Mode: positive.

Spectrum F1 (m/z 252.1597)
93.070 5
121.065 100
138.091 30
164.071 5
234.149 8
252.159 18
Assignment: Ion C14H22NO3+, likely [M+H]+ of C14H21NO3; structure open. Likely class: Phenols. (p = 0.97). Observed at 186 s.
Possible structures for C14H21NO3 [M+H]+ (probability): CCCC(O)CC(=O)NCCc1ccc(O)cc1 (in silico) (9%); 2-hydroxy-N-[2-(4-hydroxyphenyl)ethyl]-4-methylpentanamide, CC(C)CC(O)C(=O)NCCc1ccc(O)cc1 (5%); something else (86%)
Fragment ions: 252.159 C14H22NO3+ (precursor); 234.149 C14H20NO2+ loss of H2O; 164.071 C9H10NO2+ loss of C5H12O; 138.091 C8H12NO+; 121.065 C8H9O+; 93.070 C7H9+

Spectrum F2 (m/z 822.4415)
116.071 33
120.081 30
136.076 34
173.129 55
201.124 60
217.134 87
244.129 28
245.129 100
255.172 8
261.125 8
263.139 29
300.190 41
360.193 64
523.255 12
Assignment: Ion C42H60N7O10+, likely [M+H]+ of C42H59N7O10; structure open. Likely class: Carboxylic acids and derivatives. (p = 0.97). Observed at 187 s.
Possible structures for C42H59N7O10 [M+H]+ (probability): CC(C)CC(NC(=O)C(N)CO)C(=O)NC(C(=O)NC(Cc1ccc(O)cc1)C(=O)N1CCCC1C(=O)NC(Cc1ccccc1)C(=O)N1CCCC1C(=O)O)C(C)C (in silico) (8%); CCC(C)C(NC(=O)C(N)CO)C(=O)NC(C(=O)NC(Cc1ccc(O)cc1)C(=O)N1CCCC1C(=O)NC(Cc1ccccc1)C(=O)N1CCCC1C(=O)O)C(C)C (in silico) (3%); something else (89%)
Fragment ions: 300.190 C12H24N6O3+•; 263.139 C14H19N2O3+; 245.129 C14H17N2O2+; 244.129 C10H18N3O4+; 217.134 C13H17N2O+; 201.124 C9H17N2O3+; 173.129 C8H17N2O2+; 136.076 C8H10NO+; 120.081 C8H10N+; 116.071 C5H10NO2+

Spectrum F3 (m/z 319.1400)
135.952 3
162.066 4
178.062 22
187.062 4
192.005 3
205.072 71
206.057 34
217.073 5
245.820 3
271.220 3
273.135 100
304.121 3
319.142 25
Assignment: Ion C15H19N4O4+, likely [M+H]+ of C15H18N4O4; structure open. Likely class: Carboxylic acids and derivatives. (p = 0.99). Observed at 191 s.
Possible structures for C15H18N4O4 [M+H]+ (probability): CCC(C)C(NC(=O)c1ccc2nc(C)[nH]c(=O)c2n1)C(=O)O (in silico) (15%); something else (85%)
Fragment ions: 319.142 C15H19N4O4+ (precursor); 273.135 C14H17N4O2+ loss of CH2O2; 217.073 C10H9N4O2+; 206.057 C11H10O4+•; 205.072 C9H9N4O2+; 178.062 C8H8N3O2+

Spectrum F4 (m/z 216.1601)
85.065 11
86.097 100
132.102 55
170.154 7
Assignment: Ion C11H22NO3+, likely [M+H]+ of C11H21NO3; structure open. Likely class: Carboxylic acids and derivatives. (p = 1.00). Observed at 191 s.
Possible structures for C11H21NO3 [M+H]+ (probability): 4-methyl-2-(3-methylbutanoylamino)pentanoic acid, CC(C)CC(=O)NC(CC(C)C)C(=O)O (in silico) (5%); 4-methyl-2-(2-methylbutanoylamino)pentanoic acid, CCC(C)C(=O)NC(CC(C)C)C(=O)O (5%); something else (90%)
Fragment ions: 170.154 C10H20NO+ loss of CH2O2; 132.102 C6H14NO2+ loss of C5H8O; 86.097 C5H12N+; 85.065 C5H9O+

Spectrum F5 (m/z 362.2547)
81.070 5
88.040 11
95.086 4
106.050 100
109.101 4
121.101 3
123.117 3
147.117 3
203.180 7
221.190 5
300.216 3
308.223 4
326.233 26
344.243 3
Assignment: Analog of 3-hydroxylauroyl serine (CCCCCCCCCC(O)CC(=O)NC(CO)C(=O)O); mass difference +58.0419, +C3H6O. 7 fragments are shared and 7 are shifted. Formula C18H35NO6, [M+H]+. Treat the relationship as a lead only. Observed at 192 s.
Fragment ions: 344.243 C18H34NO5+ loss of H2O; 326.233 C18H32NO4+ loss of 2 H2O; 221.190 C15H25O+; 121.101 C9H13+; 109.101 C8H13+; 106.050 C3H8NO3+; 95.086 C7H11+; 88.040 C3H6NO2+; 81.070 C6H9+

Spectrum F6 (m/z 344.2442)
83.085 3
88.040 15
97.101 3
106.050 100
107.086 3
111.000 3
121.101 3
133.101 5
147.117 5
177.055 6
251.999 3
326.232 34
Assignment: Level 3: related to the [M+H]+ ion of 3-hydroxyhexadecanoyl serine, CCCCCCCCCCCCCC(O)CC(=O)NC(CO)C(=O)O, with -CH4 (-16.0313 Da). 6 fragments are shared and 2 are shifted. Ion C18H34NO5+, neutral C18H33NO5. The scaffold is a hypothesis. Observed at 192 s.
Fragment ions: 326.232 C18H32NO4+ loss of H2O; 147.117 C11H15+; 133.101 C10H13+; 121.101 C9H13+; 107.086 C8H11+; 106.050 C3H8NO3+; 97.101 C7H13+; 88.040 C3H6NO2+; 83.085 C6H11+

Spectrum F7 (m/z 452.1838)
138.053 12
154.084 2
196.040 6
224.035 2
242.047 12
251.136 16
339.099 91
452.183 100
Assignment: Ion C19H31N3NaO6S+, likely [M+Na]+ of C19H31N3O6S; structure open. Likely class: Carboxylic acids and derivatives. (p = 0.96). Observed at 193 s.
Fragment ions: 452.183 C19H31N3NaO6S+ (precursor); 339.099 C13H20N2NaO5S+; 251.136 C11H20N2NaO3+; 138.053 C5H9NNaO2+

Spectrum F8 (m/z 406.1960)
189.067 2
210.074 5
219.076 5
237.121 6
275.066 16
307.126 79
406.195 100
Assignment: Ion C18H29N3NaO6+, likely [M+Na]+ of C18H29N3O6; structure open. (p = 0.95). Observed at 194 s.
Fragment ions: 406.195 C18H29N3NaO6+ (precursor); 307.126 C13H20N2NaO5+ loss of C5H9NO; 237.121 C10H18N2NaO3+; 219.076 C11H11N2O3+; 210.074 C8H13NNaO4+

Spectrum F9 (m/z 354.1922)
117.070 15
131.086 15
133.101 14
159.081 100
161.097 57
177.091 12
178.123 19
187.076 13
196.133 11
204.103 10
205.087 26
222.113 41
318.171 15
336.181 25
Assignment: Ion C18H28NO6+, likely [M+H]+ of C18H27NO6; structure open. (p = 0.76). Observed at 194 s.
Fragment ions: 336.181 C18H26NO5+ loss of H2O; 318.171 C18H24NO4+ loss of 2 H2O; 222.113 C12H16NO3+; 205.087 C12H13O3+; 204.103 C12H14NO2+; 196.133 C11H18NO2+; 187.076 C12H11O2+; 178.123 C11H16NO+; 177.091 C11H13O2+; 161.097 C11H13O+; 159.081 C11H11O+; 133.101 C10H13+; 131.086 C10H11+; 117.070 C9H9+

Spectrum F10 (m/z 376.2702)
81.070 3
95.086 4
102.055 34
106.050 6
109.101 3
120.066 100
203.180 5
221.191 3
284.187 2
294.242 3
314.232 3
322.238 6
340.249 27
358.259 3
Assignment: Ion C19H38NO6+, likely [M+H]+ of C19H37NO6; structure open. (p = 0.96). Observed at 200 s.
Fragment ions: 340.249 C19H34NO4+ loss of 2 H2O; 322.238 C19H32NO3+ loss of 3 H2O; 203.180 C15H23+; 120.066 C4H10NO3+; 106.050 C3H8NO3+; 102.055 C4H8NO2+

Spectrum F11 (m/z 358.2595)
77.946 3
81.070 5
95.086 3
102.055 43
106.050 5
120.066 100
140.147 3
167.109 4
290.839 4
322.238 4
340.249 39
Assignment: Ion C19H36NO5+, likely [M+H]+ of C19H35NO5; structure open. Likely class: Carboxylic acids and derivatives. (p = 0.91). Observed at 201 s.
Fragment ions: 340.249 C19H34NO4+ loss of H2O; 322.238 C19H32NO3+ loss of 2 H2O; 120.066 C4H10NO3+; 106.050 C3H8NO3+; 102.055 C4H8NO2+; 81.070 C6H9+

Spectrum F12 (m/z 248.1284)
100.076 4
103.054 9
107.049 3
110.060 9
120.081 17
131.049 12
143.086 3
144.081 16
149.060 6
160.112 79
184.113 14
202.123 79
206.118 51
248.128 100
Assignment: Ion C14H18NO3+, likely [M+H]+ of C14H17NO3; structure open. Likely class: Carboxylic acids and derivatives. (p = 0.99). Observed at 207 s.
Possible structures for C14H17NO3 [M+H]+ (probability): 2-(4-oxopent-2-en-2-ylamino)-3-phenylpropanoic acid, CC(=O)C=C(C)NC(Cc1ccccc1)C(=O)O (44%); something else (56%)
Fragment ions: 248.128 C14H18NO3+ (precursor); 206.118 C12H16NO2+ loss of C2H2O; 202.123 C13H16NO+ loss of CH2O2; 184.113 C13H14N+ loss of CH2O2 + H2O; 160.112 C11H14N+ loss of C3H4O3; 149.060 C9H9O2+ loss of C5H9NO; 144.081 C10H10N+; 143.086 C11H11+; 131.049 C9H7O+; 120.081 C8H10N+; 110.060 C6H8NO+; 107.049 C7H7O+; 103.054 C8H7+; 100.076 C5H10NO+

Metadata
Organisms in the study include: Pseudomonas, Bacillus
MS platform: Q Exactive
Time: 72 hours
Project: Pseud Bac timecourse
